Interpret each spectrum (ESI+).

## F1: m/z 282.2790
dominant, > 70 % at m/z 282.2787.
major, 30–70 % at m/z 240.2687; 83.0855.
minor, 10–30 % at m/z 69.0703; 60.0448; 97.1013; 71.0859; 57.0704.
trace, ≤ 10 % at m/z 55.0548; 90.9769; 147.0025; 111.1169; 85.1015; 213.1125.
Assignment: The ion is C18H36NO+. Confidence 1.00. RT 288 s.
Peaks: m/z 55.0548 C4H7+ | m/z 57.0704 C4H9+ | m/z 60.0448 C2H6NO+ | m/z 69.0703 C5H9+ | m/z 71.0859 C5H11+ | m/z 83.0855 C6H11+ | m/z 85.1015 C6H13+ | m/z 97.1013 C7H13+ | m/z 111.1169 C8H15+ | m/z 240.2687 C16H34N+ | m/z 282.2787 C18H36NO+ (precursor)
Structure candidates, most likely first: N-[(E)-hexadec-2-enyl]acetamide, CCCCCCCCCCCCCC=CCNC(C)=O as [M+H]+, p=0.26 | N-[(2S,3R)-3-hydroxyhexadecan-2-yl]acetamide, CCCCCCCCCCCCCC(O)C(C)NC(C)=O as [M+H-H2O]+, p=0.08 | none of these, p=0.66

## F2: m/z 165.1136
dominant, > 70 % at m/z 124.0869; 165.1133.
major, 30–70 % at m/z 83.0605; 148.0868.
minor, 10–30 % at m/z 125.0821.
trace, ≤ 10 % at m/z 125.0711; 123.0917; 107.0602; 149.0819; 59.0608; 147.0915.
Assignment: The ion is C8H13N4+. Confidence 1.00. RT 295 s.
Peaks: m/z 59.0608 C2H7N2+ | m/z 83.0605 C4H7N2+ | m/z 107.0602 C6H7N2+ | m/z 123.0917 C7H11N2+ | m/z 124.0869 C6H10N3+ | m/z 125.0821 C5H9N4+ | m/z 148.0868 C8H10N3+ | m/z 149.0819 C7H9N4+ | m/z 165.1133 C8H13N4+ (precursor)

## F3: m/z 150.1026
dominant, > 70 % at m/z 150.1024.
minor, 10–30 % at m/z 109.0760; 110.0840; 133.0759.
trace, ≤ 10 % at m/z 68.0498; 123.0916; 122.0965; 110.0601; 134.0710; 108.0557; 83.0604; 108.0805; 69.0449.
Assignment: The ion is C8H12N3+. Confidence 1.00. RT 258 s.
Peaks: m/z 68.0498 C4H6N+ | m/z 69.0449 C3H5N2+ | m/z 83.0604 C4H7N2+ | m/z 108.0557 C5H6N3+ | m/z 108.0805 C7H10N+ | m/z 109.0760 C6H9N2+ | m/z 123.0916 C7H11N2+ | m/z 133.0759 C8H9N2+ | m/z 134.0710 C7H8N3+ | m/z 150.1024 C8H12N3+ (precursor)

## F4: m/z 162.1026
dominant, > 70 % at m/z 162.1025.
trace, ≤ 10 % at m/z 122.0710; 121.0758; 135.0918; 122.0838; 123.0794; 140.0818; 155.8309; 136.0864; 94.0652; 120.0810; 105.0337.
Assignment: The ion is C9H12N3+. Confidence 1.00. RT 256 s.
Peaks: m/z 94.0652 C6H8N+ | m/z 120.0810 C8H10N+ | m/z 121.0758 C7H9N2+ | m/z 122.0710 C6H8N3+ | m/z 122.0838 C7H10N2+• | m/z 123.0794 C6H9N3+• | m/z 135.0918 C8H11N2+ | m/z 136.0864 C7H10N3+ | m/z 162.1025 C9H12N3+ (precursor)

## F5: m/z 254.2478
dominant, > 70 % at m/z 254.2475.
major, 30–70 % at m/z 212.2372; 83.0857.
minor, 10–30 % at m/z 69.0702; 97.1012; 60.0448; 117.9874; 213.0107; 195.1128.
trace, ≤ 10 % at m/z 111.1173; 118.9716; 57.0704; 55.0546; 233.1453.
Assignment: The ion is C16H32NO+. Confidence 1.00. RT 255 s.
Peaks: m/z 55.0546 C4H7+ | m/z 57.0704 C4H9+ | m/z 60.0448 C2H6NO+ | m/z 69.0702 C5H9+ | m/z 83.0857 C6H11+ | m/z 97.1012 C7H13+ | m/z 111.1173 C8H15+ | m/z 212.2372 C14H30N+ | m/z 254.2475 C16H32NO+ (precursor)
Structure candidates, most likely first: N-[(Z)-tetradec-9-enyl]acetamide, CCCCC=CCCCCCCCCNC(C)=O as [M+H]+, p=0.09 | N-(3-hydroxytetradecan-2-yl)acetamide, CCCCCCCCCCCC(O)C(C)NC(C)=O as [M+H-H2O]+, p=0.09 | none of these, p=0.82

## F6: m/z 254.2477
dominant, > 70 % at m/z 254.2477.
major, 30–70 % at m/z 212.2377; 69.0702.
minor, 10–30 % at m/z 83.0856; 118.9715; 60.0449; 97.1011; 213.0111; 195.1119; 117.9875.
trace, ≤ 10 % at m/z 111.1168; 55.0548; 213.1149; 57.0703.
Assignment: The ion is C16H32NO+. Confidence 0.98. RT 285 s.
Peaks: m/z 55.0548 C4H7+ | m/z 57.0703 C4H9+ | m/z 60.0449 C2H6NO+ | m/z 69.0702 C5H9+ | m/z 83.0856 C6H11+ | m/z 97.1011 C7H13+ | m/z 111.1168 C8H15+ | m/z 212.2377 C14H30N+ | m/z 254.2477 C16H32NO+ (precursor)
Structure candidates, most likely first: N-(3-hydroxytetradecan-2-yl)acetamide, CCCCCCCCCCCC(O)C(C)NC(C)=O as [M+H-H2O]+, p=0.24 | N-[(Z)-tetradec-9-enyl]acetamide, CCCCC=CCCCCCCCCNC(C)=O as [M+H]+, p=0.15 | none of these, p=0.61

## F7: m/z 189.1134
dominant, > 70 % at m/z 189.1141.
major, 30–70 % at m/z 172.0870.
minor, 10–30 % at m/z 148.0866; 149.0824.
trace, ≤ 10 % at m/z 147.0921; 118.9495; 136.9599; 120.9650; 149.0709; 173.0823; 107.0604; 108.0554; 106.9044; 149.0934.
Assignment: The ion is C10H13N4+. Confidence 1.00. RT 217 s.
Peaks: m/z 107.0604 C6H7N2+ | m/z 108.0554 C5H6N3+ | m/z 147.0921 C9H11N2+ | m/z 148.0866 C8H10N3+ | m/z 149.0824 C7H9N4+ | m/z 172.0870 C10H10N3+ | m/z 173.0823 C9H9N4+ | m/z 189.1141 C10H13N4+ (precursor)

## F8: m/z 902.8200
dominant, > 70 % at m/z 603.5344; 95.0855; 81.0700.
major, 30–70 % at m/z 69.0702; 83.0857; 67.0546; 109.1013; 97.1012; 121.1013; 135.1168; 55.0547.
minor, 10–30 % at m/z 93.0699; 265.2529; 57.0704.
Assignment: [M+NH4]+ of TG 54:3, C57H104O6 (rule-based lipid annotation). RT 253 s.
Peaks: m/z 55.0547 C4H7+ | m/z 57.0704 C4H9+ | m/z 67.0546 C5H7+ | m/z 69.0702 C5H9+ | m/z 81.0700 C6H9+ | m/z 83.0857 C6H11+ | m/z 93.0699 C7H9+ | m/z 95.0855 C7H11+ | m/z 97.1012 C7H13+ | m/z 109.1013 C8H13+ | m/z 121.1013 C9H13+ | m/z 135.1168 C10H15+ | m/z 265.2529 C18H33O+ | m/z 603.5344 C39H71O4+

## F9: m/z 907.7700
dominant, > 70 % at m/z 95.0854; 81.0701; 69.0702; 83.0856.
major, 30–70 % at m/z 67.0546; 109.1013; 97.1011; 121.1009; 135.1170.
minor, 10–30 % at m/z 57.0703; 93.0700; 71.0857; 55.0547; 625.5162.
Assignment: Best ion formula, uncertain: C57H104NaO6+. RT 255 s.
Peaks: m/z 55.0547 C4H7+ | m/z 57.0703 C4H9+ | m/z 67.0546 C5H7+ | m/z 69.0702 C5H9+ | m/z 71.0857 C5H11+ | m/z 81.0701 C6H9+ | m/z 83.0856 C6H11+ | m/z 93.0700 C7H9+ | m/z 95.0854 C7H11+ | m/z 97.1011 C7H13+ | m/z 109.1013 C8H13+ | m/z 121.1009 C9H13+ | m/z 135.1170 C10H15+ | m/z 625.5162 C39H70NaO4+

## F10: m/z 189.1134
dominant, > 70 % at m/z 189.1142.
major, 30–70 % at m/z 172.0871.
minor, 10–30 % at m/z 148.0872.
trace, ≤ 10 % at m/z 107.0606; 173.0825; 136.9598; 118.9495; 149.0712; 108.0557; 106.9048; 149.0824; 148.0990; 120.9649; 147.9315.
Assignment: The ion is C10H13N4+. Confidence 1.00. RT 247 s.
Peaks: m/z 107.0606 C6H7N2+ | m/z 108.0557 C5H6N3+ | m/z 148.0872 C8H10N3+ | m/z 148.0990 C9H12N2+• | m/z 149.0824 C7H9N4+ | m/z 172.0871 C10H10N3+ | m/z 173.0825 C9H9N4+ | m/z 189.1142 C10H13N4+ (precursor)

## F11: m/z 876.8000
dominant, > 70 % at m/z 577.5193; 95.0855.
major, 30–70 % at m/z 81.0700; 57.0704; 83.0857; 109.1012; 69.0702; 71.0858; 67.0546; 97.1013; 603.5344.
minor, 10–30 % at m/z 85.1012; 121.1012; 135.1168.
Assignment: [M+NH4]+ of TG 52:2, C55H102O6 (rule-based lipid annotation). Only the total of carbons and double bonds is known. RT 248 s.
Peaks: m/z 57.0704 C4H9+ | m/z 67.0546 C5H7+ | m/z 69.0702 C5H9+ | m/z 71.0858 C5H11+ | m/z 81.0700 C6H9+ | m/z 83.0857 C6H11+ | m/z 85.1012 C6H13+ | m/z 95.0855 C7H11+ | m/z 97.1013 C7H13+ | m/z 109.1012 C8H13+ | m/z 121.1012 C9H13+ | m/z 135.1168 C10H15+ | m/z 577.5193 C37H69O4+ | m/z 603.5344 C39H71O4+

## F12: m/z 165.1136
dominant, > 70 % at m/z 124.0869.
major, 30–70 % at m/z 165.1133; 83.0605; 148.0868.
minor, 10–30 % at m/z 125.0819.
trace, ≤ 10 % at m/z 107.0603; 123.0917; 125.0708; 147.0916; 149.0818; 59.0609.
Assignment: The ion is C8H13N4+. Confidence 1.00. RT 264 s.
Peaks: m/z 59.0609 C2H7N2+ | m/z 83.0605 C4H7N2+ | m/z 107.0603 C6H7N2+ | m/z 123.0917 C7H11N2+ | m/z 124.0869 C6H10N3+ | m/z 125.0819 C5H9N4+ | m/z 148.0868 C8H10N3+ | m/z 149.0818 C7H9N4+ | m/z 165.1133 C8H13N4+ (precursor)

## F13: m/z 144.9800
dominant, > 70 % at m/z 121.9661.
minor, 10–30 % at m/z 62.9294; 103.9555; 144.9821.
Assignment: No annotation. RT 288 s.

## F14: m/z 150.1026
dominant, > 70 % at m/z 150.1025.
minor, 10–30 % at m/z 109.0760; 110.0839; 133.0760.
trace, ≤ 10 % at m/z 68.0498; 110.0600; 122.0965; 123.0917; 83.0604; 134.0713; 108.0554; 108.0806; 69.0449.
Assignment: The ion is C8H12N3+. Confidence 1.00. RT 288 s.
Peaks: m/z 68.0498 C4H6N+ | m/z 69.0449 C3H5N2+ | m/z 83.0604 C4H7N2+ | m/z 108.0554 C5H6N3+ | m/z 108.0806 C7H10N+ | m/z 109.0760 C6H9N2+ | m/z 123.0917 C7H11N2+ | m/z 133.0760 C8H9N2+ | m/z 134.0713 C7H8N3+ | m/z 150.1025 C8H12N3+ (precursor)

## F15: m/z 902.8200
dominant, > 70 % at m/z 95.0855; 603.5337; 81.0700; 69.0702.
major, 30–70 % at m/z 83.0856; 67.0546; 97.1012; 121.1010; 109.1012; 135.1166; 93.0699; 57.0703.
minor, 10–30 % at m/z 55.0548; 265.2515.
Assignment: triacylglycerol; TG 54:3; C57H104O6; [M+NH4]+. Only the total of carbons and double bonds is known. RT 223 s.
Peaks: m/z 55.0548 C4H7+ | m/z 57.0703 C4H9+ | m/z 67.0546 C5H7+ | m/z 69.0702 C5H9+ | m/z 81.0700 C6H9+ | m/z 83.0856 C6H11+ | m/z 93.0699 C7H9+ | m/z 95.0855 C7H11+ | m/z 97.1012 C7H13+ | m/z 109.1012 C8H13+ | m/z 121.1010 C9H13+ | m/z 135.1166 C10H15+ | m/z 603.5337 C39H71O4+

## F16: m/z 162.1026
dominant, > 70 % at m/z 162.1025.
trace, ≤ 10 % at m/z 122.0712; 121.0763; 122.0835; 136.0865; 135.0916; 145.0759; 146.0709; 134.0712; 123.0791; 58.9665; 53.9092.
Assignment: The ion is C9H12N3+. Confidence 1.00. RT 286 s.
Peaks: m/z 121.0763 C7H9N2+ | m/z 122.0712 C6H8N3+ | m/z 122.0835 C7H10N2+• | m/z 134.0712 C7H8N3+ | m/z 135.0916 C8H11N2+ | m/z 136.0865 C7H10N3+ | m/z 145.0759 C9H9N2+ | m/z 146.0709 C8H8N3+ | m/z 162.1025 C9H12N3+ (precursor)

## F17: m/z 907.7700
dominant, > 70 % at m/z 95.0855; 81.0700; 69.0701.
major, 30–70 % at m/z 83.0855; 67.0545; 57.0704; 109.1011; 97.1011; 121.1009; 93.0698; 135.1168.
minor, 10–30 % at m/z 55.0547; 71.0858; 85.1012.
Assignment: Best ion formula, uncertain: C57H104NaO6+. RT 286 s.
Peaks: m/z 55.0547 C4H7+ | m/z 57.0704 C4H9+ | m/z 67.0545 C5H7+ | m/z 69.0701 C5H9+ | m/z 71.0858 C5H11+ | m/z 81.0700 C6H9+ | m/z 83.0855 C6H11+ | m/z 85.1012 C6H13+ | m/z 93.0698 C7H9+ | m/z 95.0855 C7H11+ | m/z 97.1011 C7H13+ | m/z 109.1011 C8H13+ | m/z 121.1009 C9H13+ | m/z 135.1168 C10H15+

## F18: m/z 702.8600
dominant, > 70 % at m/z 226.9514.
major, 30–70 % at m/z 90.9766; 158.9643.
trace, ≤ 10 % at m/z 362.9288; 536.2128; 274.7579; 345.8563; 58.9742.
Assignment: Not annotated. RT 285 s.

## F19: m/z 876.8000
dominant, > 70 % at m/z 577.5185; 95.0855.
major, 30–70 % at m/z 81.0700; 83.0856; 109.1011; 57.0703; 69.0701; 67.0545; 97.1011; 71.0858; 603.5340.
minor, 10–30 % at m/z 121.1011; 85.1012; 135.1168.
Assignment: triacylglycerol; TG 52:2; C55H102O6; [M+NH4]+. RT 218 s.
Peaks: m/z 57.0703 C4H9+ | m/z 67.0545 C5H7+ | m/z 69.0701 C5H9+ | m/z 71.0858 C5H11+ | m/z 81.0700 C6H9+ | m/z 83.0856 C6H11+ | m/z 85.1012 C6H13+ | m/z 95.0855 C7H11+ | m/z 97.1011 C7H13+ | m/z 109.1011 C8H13+ | m/z 121.1011 C9H13+ | m/z 135.1168 C10H15+ | m/z 577.5185 C37H69O4+ | m/z 603.5340 C39H71O4+

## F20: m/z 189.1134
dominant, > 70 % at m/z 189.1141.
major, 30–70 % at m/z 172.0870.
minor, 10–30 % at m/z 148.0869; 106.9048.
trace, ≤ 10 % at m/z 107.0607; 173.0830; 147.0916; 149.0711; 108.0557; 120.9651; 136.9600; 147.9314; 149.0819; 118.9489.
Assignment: The ion is C10H13N4+. Confidence 0.93. RT 277 s.
Peaks: m/z 107.0607 C6H7N2+ | m/z 108.0557 C5H6N3+ | m/z 147.0916 C9H11N2+ | m/z 148.0869 C8H10N3+ | m/z 149.0819 C7H9N4+ | m/z 172.0870 C10H10N3+ | m/z 173.0830 C9H9N4+ | m/z 189.1141 C10H13N4+ (precursor)

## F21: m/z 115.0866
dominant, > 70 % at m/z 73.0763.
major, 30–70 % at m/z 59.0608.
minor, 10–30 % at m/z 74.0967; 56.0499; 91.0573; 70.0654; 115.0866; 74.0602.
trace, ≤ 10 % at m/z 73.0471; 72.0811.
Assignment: C5H11N2O+; most likely C5H10N2O as [M+H]+. No structure assigned. Confidence 0.96. RT 282 s.
Peaks: m/z 56.0499 C3H6N+ | m/z 59.0608 C2H7N2+ | m/z 70.0654 C4H8N+ | m/z 72.0811 C4H10N+ | m/z 73.0763 C3H9N2+ | m/z 74.0602 C3H8NO+ | m/z 115.0866 C5H11N2O+ (precursor)

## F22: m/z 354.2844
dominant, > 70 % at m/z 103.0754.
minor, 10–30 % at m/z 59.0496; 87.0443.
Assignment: C17H40NO6+; most likely C17H36O6 as [M+NH4]+. No structure assigned. Confidence 0.92. RT 282 s.
Peaks: m/z 59.0496 C3H7O+ | m/z 87.0443 C4H7O2+ | m/z 103.0754 C5H11O2+
Structure candidates for C17H36O6 [M+NH4]+, most likely first: CCCCOCCOCCOCOCCOCCOCCCC, p=0.24 | none of these, p=0.76

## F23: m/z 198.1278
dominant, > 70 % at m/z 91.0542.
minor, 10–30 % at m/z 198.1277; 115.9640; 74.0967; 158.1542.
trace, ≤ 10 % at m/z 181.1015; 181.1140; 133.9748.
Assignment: The ion is C14H16N+. Confidence 1.00. RT 245 s.
Peaks: m/z 91.0542 C7H7+ | m/z 181.1015 C14H13+ | m/z 198.1277 C14H16N+ (precursor)

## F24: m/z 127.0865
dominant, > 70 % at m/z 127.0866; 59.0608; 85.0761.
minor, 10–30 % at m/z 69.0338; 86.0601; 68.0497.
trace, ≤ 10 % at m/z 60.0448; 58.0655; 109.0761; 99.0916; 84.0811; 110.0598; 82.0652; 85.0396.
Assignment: The ion is C6H11N2O+. Confidence 1.00. RT 241 s.
Peaks: m/z 58.0655 C3H8N+ | m/z 59.0608 C2H7N2+ | m/z 60.0448 C2H6NO+ | m/z 68.0497 C4H6N+ | m/z 69.0338 C4H5O+ | m/z 82.0652 C5H8N+ | m/z 84.0811 C5H10N+ | m/z 85.0396 C3H5N2O+ | m/z 85.0761 C4H9N2+ | m/z 86.0601 C4H8NO+ | m/z 99.0916 C5H11N2+ | m/z 109.0761 C6H9N2+ | m/z 110.0598 C6H8NO+ | m/z 127.0866 C6H11N2O+ (precursor)

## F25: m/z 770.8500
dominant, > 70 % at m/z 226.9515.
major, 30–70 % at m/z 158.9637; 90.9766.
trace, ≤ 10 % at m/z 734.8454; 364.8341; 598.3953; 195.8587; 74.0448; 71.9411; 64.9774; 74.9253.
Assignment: Not annotated. RT 294 s.

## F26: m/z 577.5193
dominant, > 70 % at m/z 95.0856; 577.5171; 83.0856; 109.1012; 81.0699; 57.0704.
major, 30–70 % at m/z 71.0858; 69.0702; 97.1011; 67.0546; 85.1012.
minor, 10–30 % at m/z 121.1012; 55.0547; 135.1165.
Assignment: The ion is C37H69O4+. Confidence 1.00. RT 222 s.
Peaks: m/z 55.0547 C4H7+ | m/z 57.0704 C4H9+ | m/z 67.0546 C5H7+ | m/z 69.0702 C5H9+ | m/z 71.0858 C5H11+ | m/z 81.0699 C6H9+ | m/z 83.0856 C6H11+ | m/z 85.1012 C6H13+ | m/z 95.0856 C7H11+ | m/z 97.1011 C7H13+ | m/z 109.1012 C8H13+ | m/z 121.1012 C9H13+ | m/z 135.1165 C10H15+ | m/z 577.5171 C37H69O4+ (precursor)

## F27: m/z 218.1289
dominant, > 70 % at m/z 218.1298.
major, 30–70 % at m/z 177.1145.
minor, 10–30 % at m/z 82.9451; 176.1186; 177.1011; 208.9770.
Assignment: Unknown. RT 270 s.

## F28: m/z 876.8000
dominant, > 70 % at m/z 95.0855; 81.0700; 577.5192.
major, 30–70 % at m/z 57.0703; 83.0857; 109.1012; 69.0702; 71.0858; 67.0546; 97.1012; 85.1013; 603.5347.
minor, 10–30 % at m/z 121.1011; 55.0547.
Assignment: Lipid: TG 52:2 (C55H102O6, [M+NH4]+). Only the total of carbons and double bonds is known. RT 279 s.
Peaks: m/z 55.0547 C4H7+ | m/z 57.0703 C4H9+ | m/z 67.0546 C5H7+ | m/z 69.0702 C5H9+ | m/z 71.0858 C5H11+ | m/z 81.0700 C6H9+ | m/z 83.0857 C6H11+ | m/z 85.1013 C6H13+ | m/z 95.0855 C7H11+ | m/z 97.1012 C7H13+ | m/z 109.1012 C8H13+ | m/z 121.1011 C9H13+ | m/z 577.5192 C37H69O4+ | m/z 603.5347 C39H71O4+

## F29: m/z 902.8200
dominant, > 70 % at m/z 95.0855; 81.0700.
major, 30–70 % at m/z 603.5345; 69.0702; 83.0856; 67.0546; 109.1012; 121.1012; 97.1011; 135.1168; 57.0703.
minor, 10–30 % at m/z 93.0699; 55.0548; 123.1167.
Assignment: Level 3: TG 54:3 | C57H104O6 | [M+NH4]+. Sum composition; the individual chains are not resolved. RT 284 s.
Peaks: m/z 55.0548 C4H7+ | m/z 57.0703 C4H9+ | m/z 67.0546 C5H7+ | m/z 69.0702 C5H9+ | m/z 81.0700 C6H9+ | m/z 83.0856 C6H11+ | m/z 93.0699 C7H9+ | m/z 95.0855 C7H11+ | m/z 97.1011 C7H13+ | m/z 109.1012 C8H13+ | m/z 121.1012 C9H13+ | m/z 123.1167 C9H15+ | m/z 135.1168 C10H15+ | m/z 603.5345 C39H71O4+

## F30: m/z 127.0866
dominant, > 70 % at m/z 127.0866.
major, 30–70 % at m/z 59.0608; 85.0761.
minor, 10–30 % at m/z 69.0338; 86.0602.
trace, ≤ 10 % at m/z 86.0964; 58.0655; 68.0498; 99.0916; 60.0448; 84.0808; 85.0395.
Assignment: The ion is C6H11N2O+. Confidence 1.00. RT 271 s.
Peaks: m/z 58.0655 C3H8N+ | m/z 59.0608 C2H7N2+ | m/z 60.0448 C2H6NO+ | m/z 68.0498 C4H6N+ | m/z 69.0338 C4H5O+ | m/z 84.0808 C5H10N+ | m/z 85.0395 C3H5N2O+ | m/z 85.0761 C4H9N2+ | m/z 86.0602 C4H8NO+ | m/z 99.0916 C5H11N2+ | m/z 127.0866 C6H11N2O+ (precursor)

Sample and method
Instrument: Q Exactive
Run type: blank
Method: C18 RP-UHPLC positive, Q Exactive
Data set: cheese cultures - Jan 2018
Tags: cheese, bacteria, fungi, untargeted
Accession: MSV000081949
